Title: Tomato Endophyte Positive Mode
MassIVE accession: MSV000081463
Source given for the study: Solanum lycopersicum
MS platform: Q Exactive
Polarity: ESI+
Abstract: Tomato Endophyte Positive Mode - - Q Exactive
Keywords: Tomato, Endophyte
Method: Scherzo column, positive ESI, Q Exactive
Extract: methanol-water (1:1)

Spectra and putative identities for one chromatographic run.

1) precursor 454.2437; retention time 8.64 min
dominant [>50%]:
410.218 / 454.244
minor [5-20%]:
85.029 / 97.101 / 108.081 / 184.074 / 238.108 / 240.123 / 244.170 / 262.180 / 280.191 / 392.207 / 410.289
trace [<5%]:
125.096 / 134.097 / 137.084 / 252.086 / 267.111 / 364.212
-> Composition C23H36NO8+; not identified further. Confidence 0.95.
Annotated peaks: 85.029 C4H5O2+; 97.101 C7H13+; 108.081 C7H10N+; 125.096 C8H13O+; 134.097 C9H12N+; 238.108 C12H16NO4+; 240.123 C12H18NO4+; 244.170 C16H22NO+; 252.086 C12H14NO5+; 262.180 C16H24NO2+; 280.191 C16H26NO3+; 364.212 C20H30NO5+; 392.207 C21H30NO6+; 410.218 C21H32NO7+; 454.244 C23H36NO8+ precursor

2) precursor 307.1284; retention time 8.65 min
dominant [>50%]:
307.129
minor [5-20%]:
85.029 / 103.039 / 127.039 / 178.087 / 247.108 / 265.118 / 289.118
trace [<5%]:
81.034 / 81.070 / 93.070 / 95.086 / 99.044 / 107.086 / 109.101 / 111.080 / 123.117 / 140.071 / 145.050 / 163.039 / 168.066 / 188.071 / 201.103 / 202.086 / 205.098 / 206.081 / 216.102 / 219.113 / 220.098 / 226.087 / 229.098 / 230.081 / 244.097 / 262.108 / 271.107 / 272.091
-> Composition C15H19N2O5+; not identified further. Confidence 0.98.
Annotated peaks: 81.034 C5H5O+; 81.070 C6H9+; 85.029 C4H5O2+; 93.070 C7H9+; 95.086 C7H11+; 99.044 C5H7O2+; 103.039 C4H7O3+; 107.086 C8H11+; 109.101 C8H13+; 111.080 C7H11O+; 123.117 C9H15+; 127.039 C6H7O3+; 140.071 C7H10NO2+; 145.050 C6H9O4+; 163.039 C9H7O3+; 168.066 C8H10NO3+; 178.087 C10H12NO2+; 188.071 C11H10NO2+; 201.103 C12H13N2O+; 202.086 C12H12NO2+; 205.098 C11H13N2O2+; 206.081 C11H12NO3+; 216.102 C13H14NO2+; 219.113 C12H15N2O2+; 220.098 C12H14NO3+; 226.087 C14H12NO2+; 229.098 C13H13N2O2+; 230.081 C13H12NO3+; 244.097 C14H14NO3+; 247.108 C13H15N2O3+; 262.108 C14H16NO4+; 265.118 C13H17N2O4+; 271.107 C15H15N2O3+; 272.091 C15H14NO4+; 289.118 C15H17N2O4+; 307.129 C15H19N2O5+ precursor

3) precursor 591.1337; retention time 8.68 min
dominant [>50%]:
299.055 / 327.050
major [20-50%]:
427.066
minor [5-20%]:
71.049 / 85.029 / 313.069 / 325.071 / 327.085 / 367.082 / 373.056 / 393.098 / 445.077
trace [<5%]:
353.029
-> Ion C27H27O15+, likely [M+H]+ of C27H26O15; structure open. Confidence 0.94.
Annotated peaks: 71.049 C4H7O+; 85.029 C4H5O2+; 299.055 C16H11O6+; 325.071 C18H13O6+; 327.050 C17H11O7+; 327.085 C18H15O6+; 367.082 C20H15O7+; 373.056 C18H13O9+; 393.098 C22H17O7+; 427.066 C21H15O10+; 445.077 C21H17O11+

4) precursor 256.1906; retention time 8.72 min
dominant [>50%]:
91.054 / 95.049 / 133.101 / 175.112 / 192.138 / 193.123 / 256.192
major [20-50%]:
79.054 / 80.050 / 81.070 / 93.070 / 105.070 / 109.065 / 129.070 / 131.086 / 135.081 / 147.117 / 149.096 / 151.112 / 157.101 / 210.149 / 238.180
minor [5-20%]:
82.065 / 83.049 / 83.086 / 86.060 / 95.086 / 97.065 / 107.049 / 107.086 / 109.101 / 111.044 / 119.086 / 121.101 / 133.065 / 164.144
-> Composition C14H26NO3+; not identified further. Confidence 0.95.
Annotated peaks: 79.054 C6H7+; 80.050 C5H6N+; 81.070 C6H9+; 82.065 C5H8N+; 83.049 C5H7O+; 83.086 C6H11+; 86.060 C4H8NO+; 91.054 C7H7+; 93.070 C7H9+; 95.049 C6H7O+; 95.086 C7H11+; 97.065 C6H9O+; 105.070 C8H9+; 107.049 C7H7O+; 107.086 C8H11+; 109.065 C7H9O+; 109.101 C8H13+; 111.044 C6H7O2+; 119.086 C9H11+; 129.070 C10H9+; 131.086 C10H11+; 133.065 C9H9O+; 133.101 C10H13+; 135.081 C9H11O+; 147.117 C11H15+; 151.112 C10H15O+; 157.101 C12H13+; 164.144 C11H18N+; 175.112 C12H15O+; 192.138 C12H18NO+; 193.123 C12H17O2+; 210.149 C12H20NO2+; 238.180 C14H24NO2+; 256.192 C14H26NO3+ precursor

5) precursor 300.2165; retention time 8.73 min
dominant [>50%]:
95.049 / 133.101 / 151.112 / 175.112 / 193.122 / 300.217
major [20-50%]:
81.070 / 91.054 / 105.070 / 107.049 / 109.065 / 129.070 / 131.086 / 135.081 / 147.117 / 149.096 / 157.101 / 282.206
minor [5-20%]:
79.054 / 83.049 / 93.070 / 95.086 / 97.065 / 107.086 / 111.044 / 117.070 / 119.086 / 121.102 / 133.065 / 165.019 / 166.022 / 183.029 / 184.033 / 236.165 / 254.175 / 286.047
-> C16H30NO4+ fits the precursor and fragments; [M+H]+ of C16H29NO4. Structure not assigned.
Annotated peaks: 79.054 C6H7+; 81.070 C6H9+; 83.049 C5H7O+; 91.054 C7H7+; 93.070 C7H9+; 95.049 C6H7O+; 95.086 C7H11+; 97.065 C6H9O+; 105.070 C8H9+; 107.049 C7H7O+; 107.086 C8H11+; 109.065 C7H9O+; 111.044 C6H7O2+; 117.070 C9H9+; 119.086 C9H11+; 129.070 C10H9+; 131.086 C10H11+; 133.065 C9H9O+; 133.101 C10H13+; 135.081 C9H11O+; 147.117 C11H15+; 149.096 C10H13O+; 151.112 C10H15O+; 157.101 C12H13+; 236.165 C14H22NO2+; 254.175 C14H24NO3+; 282.206 C16H28NO3+; 300.217 C16H30NO4+ precursor

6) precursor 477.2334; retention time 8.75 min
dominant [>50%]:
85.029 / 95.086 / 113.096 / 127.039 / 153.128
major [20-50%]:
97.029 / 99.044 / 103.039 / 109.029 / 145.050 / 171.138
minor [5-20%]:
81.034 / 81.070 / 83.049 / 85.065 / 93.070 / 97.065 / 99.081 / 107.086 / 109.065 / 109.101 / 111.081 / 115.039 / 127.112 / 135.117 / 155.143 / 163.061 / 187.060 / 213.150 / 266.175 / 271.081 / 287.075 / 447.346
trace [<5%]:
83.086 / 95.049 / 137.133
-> Composition C22H37O11+; not identified further. Confidence 1.00.
Annotated peaks: 81.034 C5H5O+; 81.070 C6H9+; 83.049 C5H7O+; 83.086 C6H11+; 85.029 C4H5O2+; 85.065 C5H9O+; 93.070 C7H9+; 95.049 C6H7O+; 95.086 C7H11+; 97.029 C5H5O2+; 97.065 C6H9O+; 99.044 C5H7O2+; 99.081 C6H11O+; 103.039 C4H7O3+; 107.086 C8H11+; 109.029 C6H5O2+; 109.065 C7H9O+; 109.101 C8H13+; 111.081 C7H11O+; 113.096 C7H13O+; 115.039 C5H7O3+; 127.039 C6H7O3+; 127.112 C8H15O+; 135.117 C10H15+; 137.133 C10H17+; 145.050 C6H9O4+; 153.128 C10H17O+; 155.143 C10H19O+; 163.061 C6H11O5+; 171.138 C10H19O2+; 187.060 C8H11O5+; 271.081 C12H15O7+; 287.075 C12H15O8+

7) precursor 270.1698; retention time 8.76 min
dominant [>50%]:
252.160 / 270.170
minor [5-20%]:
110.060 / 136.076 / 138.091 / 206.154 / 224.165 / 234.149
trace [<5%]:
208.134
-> Composition C14H24NO4+; not identified further. Confidence 0.99.
Annotated peaks: 110.060 C6H8NO+; 136.076 C8H10NO+; 138.091 C8H12NO+; 206.154 C13H20NO+; 208.134 C12H18NO2+; 224.165 C13H22NO2+; 234.149 C14H20NO2+; 252.160 C14H22NO3+; 270.170 C14H24NO4+ precursor
Structure candidates for C14H23NO4 [M+H]+, most likely first: O=C(O)CCCCCCCC(=O)C=CC=NCCO, p=0.10; not listed, p=0.90

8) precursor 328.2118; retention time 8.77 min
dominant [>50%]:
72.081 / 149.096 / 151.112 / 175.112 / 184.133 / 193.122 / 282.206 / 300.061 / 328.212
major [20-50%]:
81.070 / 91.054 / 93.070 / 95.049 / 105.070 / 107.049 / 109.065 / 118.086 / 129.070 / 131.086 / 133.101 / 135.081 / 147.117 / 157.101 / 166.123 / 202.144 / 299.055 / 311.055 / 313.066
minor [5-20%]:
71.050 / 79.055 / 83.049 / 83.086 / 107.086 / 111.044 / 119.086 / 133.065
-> Composition C17H30NO5+; not identified further. Confidence 0.98.
Annotated peaks: 71.050 C4H7O+; 72.081 C4H10N+; 79.055 C6H7+; 81.070 C6H9+; 83.049 C5H7O+; 83.086 C6H11+; 91.054 C7H7+; 93.070 C7H9+; 95.049 C6H7O+; 105.070 C8H9+; 107.049 C7H7O+; 107.086 C8H11+; 109.065 C7H9O+; 111.044 C6H7O2+; 118.086 C5H12NO2+; 119.086 C9H11+; 129.070 C10H9+; 131.086 C10H11+; 133.065 C9H9O+; 133.101 C10H13+; 135.081 C9H11O+; 147.117 C11H15+; 149.096 C10H13O+; 151.112 C10H15O+; 157.101 C12H13+; 166.123 C10H16NO+; 175.112 C12H15O+; 184.133 C10H18NO2+; 193.122 C12H17O2+; 202.144 C10H20NO3+; 282.206 C16H28NO3+; 328.212 C17H30NO5+ precursor

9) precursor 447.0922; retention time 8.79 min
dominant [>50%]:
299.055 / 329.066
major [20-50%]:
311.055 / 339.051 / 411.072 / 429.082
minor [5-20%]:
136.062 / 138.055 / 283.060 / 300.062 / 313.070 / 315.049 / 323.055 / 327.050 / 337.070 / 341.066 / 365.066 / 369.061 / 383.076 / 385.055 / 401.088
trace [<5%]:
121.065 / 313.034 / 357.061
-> Ion C21H19O11+, likely [M+H]+ of C21H18O11; structure open. Confidence 1.00.
Annotated peaks: 121.065 C8H9O+; 283.060 C16H11O5+; 299.055 C16H11O6+; 311.055 C17H11O6+; 313.034 C16H9O7+; 313.070 C17H13O6+; 315.049 C16H11O7+; 323.055 C18H11O6+; 327.050 C17H11O7+; 329.066 C17H13O7+; 337.070 C19H13O6+; 339.051 C18H11O7+; 341.066 C18H13O7+; 357.061 C18H13O8+; 365.066 C20H13O7+; 369.061 C19H13O8+; 383.076 C20H15O8+; 385.055 C19H13O9+; 401.088 C20H17O9+; 411.072 C21H15O9+; 429.082 C21H17O10+
Structure candidates for C21H18O11 [M+H]+, most likely first: O=C1C(c2c(O)cc(O)c3c(=O)cc(-c4ccc(O)c(O)c4)oc23)OC(CO)C(O)C1O (in silico), p=0.05; O=C1C(O)C(CO)OC(c2c(O)cc3oc(-c4ccc(O)c(O)c4)cc(=O)c3c2O)C1O, p=0.05; not listed, p=0.90

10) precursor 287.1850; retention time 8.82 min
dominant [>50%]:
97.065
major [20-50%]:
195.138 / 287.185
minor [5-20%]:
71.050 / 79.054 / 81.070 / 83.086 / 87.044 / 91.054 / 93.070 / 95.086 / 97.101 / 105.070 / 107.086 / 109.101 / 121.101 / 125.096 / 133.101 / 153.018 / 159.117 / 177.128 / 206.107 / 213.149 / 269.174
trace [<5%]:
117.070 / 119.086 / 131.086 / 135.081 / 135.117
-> Composition C15H27O5+; not identified further. Confidence 0.98.
Annotated peaks: 71.050 C4H7O+; 79.054 C6H7+; 81.070 C6H9+; 83.086 C6H11+; 87.044 C4H7O2+; 91.054 C7H7+; 93.070 C7H9+; 95.086 C7H11+; 97.065 C6H9O+; 97.101 C7H13+; 105.070 C8H9+; 107.086 C8H11+; 109.101 C8H13+; 117.070 C9H9+; 119.086 C9H11+; 125.096 C8H13O+; 131.086 C10H11+; 133.101 C10H13+; 135.081 C9H11O+; 135.117 C10H15+; 159.117 C12H15+; 177.128 C12H17O+; 195.138 C12H19O2+; 213.149 C12H21O3+; 269.174 C15H25O4+; 287.185 C15H27O5+ precursor

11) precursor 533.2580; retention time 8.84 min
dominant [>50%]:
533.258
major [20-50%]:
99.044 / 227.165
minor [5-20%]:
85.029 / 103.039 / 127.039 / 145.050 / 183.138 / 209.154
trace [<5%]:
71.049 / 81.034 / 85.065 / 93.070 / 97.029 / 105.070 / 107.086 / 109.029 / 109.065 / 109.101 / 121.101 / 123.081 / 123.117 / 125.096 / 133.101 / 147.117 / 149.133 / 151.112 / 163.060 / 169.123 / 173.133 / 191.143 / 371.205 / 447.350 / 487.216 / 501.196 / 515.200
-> Composition C25H41O12+; not identified further. Confidence 0.99.
Annotated peaks: 71.049 C4H7O+; 81.034 C5H5O+; 85.029 C4H5O2+; 85.065 C5H9O+; 93.070 C7H9+; 97.029 C5H5O2+; 99.044 C5H7O2+; 103.039 C4H7O3+; 105.070 C8H9+; 107.086 C8H11+; 109.029 C6H5O2+; 109.065 C7H9O+; 109.101 C8H13+; 123.081 C8H11O+; 123.117 C9H15+; 125.096 C8H13O+; 127.039 C6H7O3+; 133.101 C10H13+; 145.050 C6H9O4+; 147.117 C11H15+; 149.133 C11H17+; 151.112 C10H15O+; 163.060 C6H11O5+; 169.123 C10H17O2+; 173.133 C13H17+; 183.138 C11H19O2+; 191.143 C13H19O+; 209.154 C13H21O2+; 227.165 C13H23O3+; 533.258 C25H41O12+ precursor

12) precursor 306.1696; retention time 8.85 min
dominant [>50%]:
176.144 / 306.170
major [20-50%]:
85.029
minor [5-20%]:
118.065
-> Composition C17H24NO4+; not identified further. Confidence 0.99.
Annotated peaks: 85.029 C4H5O2+; 118.065 C8H8N+; 176.144 C12H18N+; 306.170 C17H24NO4+ precursor

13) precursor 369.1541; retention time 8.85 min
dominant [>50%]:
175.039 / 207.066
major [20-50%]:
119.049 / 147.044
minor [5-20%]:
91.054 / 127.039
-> Ion C18H25O8+, likely [M+H]+ of C18H24O8; structure open. Likely class: Cinnamic acids and derivatives. Confidence 0.85.
Annotated peaks: 91.054 C7H7+; 119.049 C8H7O+; 127.039 C6H7O3+; 147.044 C9H7O2+; 175.039 C10H7O3+; 207.066 C11H11O4+

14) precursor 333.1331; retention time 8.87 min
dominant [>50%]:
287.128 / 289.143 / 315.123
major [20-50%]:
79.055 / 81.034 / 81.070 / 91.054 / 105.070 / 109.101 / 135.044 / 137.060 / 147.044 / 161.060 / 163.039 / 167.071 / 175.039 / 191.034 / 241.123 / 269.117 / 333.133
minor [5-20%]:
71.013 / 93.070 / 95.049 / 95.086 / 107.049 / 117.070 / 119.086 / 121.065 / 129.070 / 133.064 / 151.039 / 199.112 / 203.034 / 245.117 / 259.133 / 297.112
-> Composition C18H21O6+; not identified further. Confidence 1.00.
Annotated peaks: 71.013 C3H3O2+; 79.055 C6H7+; 81.034 C5H5O+; 81.070 C6H9+; 91.054 C7H7+; 93.070 C7H9+; 95.049 C6H7O+; 95.086 C7H11+; 105.070 C8H9+; 107.049 C7H7O+; 109.101 C8H13+; 117.070 C9H9+; 119.086 C9H11+; 121.065 C8H9O+; 129.070 C10H9+; 133.064 C9H9O+; 135.044 C8H7O2+; 137.060 C8H9O2+; 147.044 C9H7O2+; 151.039 C8H7O3+; 161.060 C10H9O2+; 163.039 C9H7O3+; 167.071 C9H11O3+; 175.039 C10H7O3+; 191.034 C10H7O4+; 199.112 C14H15O+; 203.034 C11H7O4+; 241.123 C16H17O2+; 245.117 C15H17O3+; 259.133 C16H19O3+; 269.117 C17H17O3+; 287.128 C17H19O4+; 289.143 C17H21O4+; 297.112 C18H17O4+; 315.123 C18H19O5+; 333.133 C18H21O6+ precursor

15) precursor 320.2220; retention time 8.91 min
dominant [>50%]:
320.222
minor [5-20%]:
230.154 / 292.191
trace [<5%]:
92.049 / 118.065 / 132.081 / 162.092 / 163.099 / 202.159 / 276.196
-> Composition C19H30NO3+; not identified further. Confidence 1.00.
Annotated peaks: 92.049 C6H6N+; 118.065 C8H8N+; 132.081 C9H10N+; 162.092 C10H12NO+; 163.099 C10H13NO+•; 202.159 C14H20N+; 230.154 C15H20NO+; 276.196 C17H26NO2+; 292.191 C17H26NO3+; 320.222 C19H30NO3+ precursor

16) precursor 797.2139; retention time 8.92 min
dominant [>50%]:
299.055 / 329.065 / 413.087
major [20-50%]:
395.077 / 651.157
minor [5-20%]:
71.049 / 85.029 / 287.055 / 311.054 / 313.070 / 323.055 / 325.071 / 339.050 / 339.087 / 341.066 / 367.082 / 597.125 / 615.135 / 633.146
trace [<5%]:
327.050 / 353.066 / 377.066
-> Ion C35H41O21+, likely [M+H]+ of C35H40O21; structure open. Likely class: Flavonoids. Confidence 0.96.
Annotated peaks: 71.049 C4H7O+; 85.029 C4H5O2+; 287.055 C15H11O6+; 299.055 C16H11O6+; 311.054 C17H11O6+; 313.070 C17H13O6+; 323.055 C18H11O6+; 325.071 C18H13O6+; 327.050 C17H11O7+; 329.065 C17H13O7+; 339.050 C18H11O7+; 339.087 C19H15O6+; 341.066 C18H13O7+; 353.066 C19H13O7+; 367.082 C20H15O7+; 377.066 C21H13O7+; 395.077 C21H15O8+; 413.087 C21H17O9+; 615.135 C29H27O15+; 633.146 C29H29O16+; 651.157 C29H31O17+

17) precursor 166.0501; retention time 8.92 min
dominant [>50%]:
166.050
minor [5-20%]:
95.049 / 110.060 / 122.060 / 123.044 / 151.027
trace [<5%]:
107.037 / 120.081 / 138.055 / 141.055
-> [M+H]+, C8H7NO3, COc1ccc2[nH]c(=O)oc2c1, Coixol [level 2]. Belongs to Organoheterocyclic compounds / Benzoxazoles.
Annotated peaks: 95.049 C6H7O+; 110.060 C6H8NO+; 122.060 C7H8NO+; 123.044 C7H7O2+; 138.055 C7H8NO2+; 151.027 C7H5NO3+•; 166.050 C8H8NO3+ precursor

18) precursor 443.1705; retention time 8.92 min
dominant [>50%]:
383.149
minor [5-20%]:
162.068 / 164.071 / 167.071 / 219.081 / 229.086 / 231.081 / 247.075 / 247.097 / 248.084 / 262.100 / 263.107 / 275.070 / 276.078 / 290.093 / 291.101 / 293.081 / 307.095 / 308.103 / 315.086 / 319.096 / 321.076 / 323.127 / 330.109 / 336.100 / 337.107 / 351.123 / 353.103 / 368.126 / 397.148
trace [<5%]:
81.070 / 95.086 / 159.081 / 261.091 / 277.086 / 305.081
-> Ion C24H27O8+, likely [M+H]+ of C24H26O8; structure open. Confidence 0.71.
Annotated peaks: 81.070 C6H9+; 95.086 C7H11+; 159.081 C11H11O+; 167.071 C9H11O3+; 219.081 C16H11O+; 229.086 C14H13O3+; 231.081 C17H11O+; 247.075 C17H11O2+; 247.097 C14H15O4+; 261.091 C18H13O2+; 263.107 C18H15O2+; 277.086 C18H13O3+; 291.101 C19H15O3+; 293.081 C18H13O4+; 315.086 C17H15O6+; 323.127 C20H19O4+; 337.107 C20H17O5+; 351.123 C21H19O5+; 353.103 C20H17O6+; 368.126 C21H20O6+•; 383.149 C22H23O6+
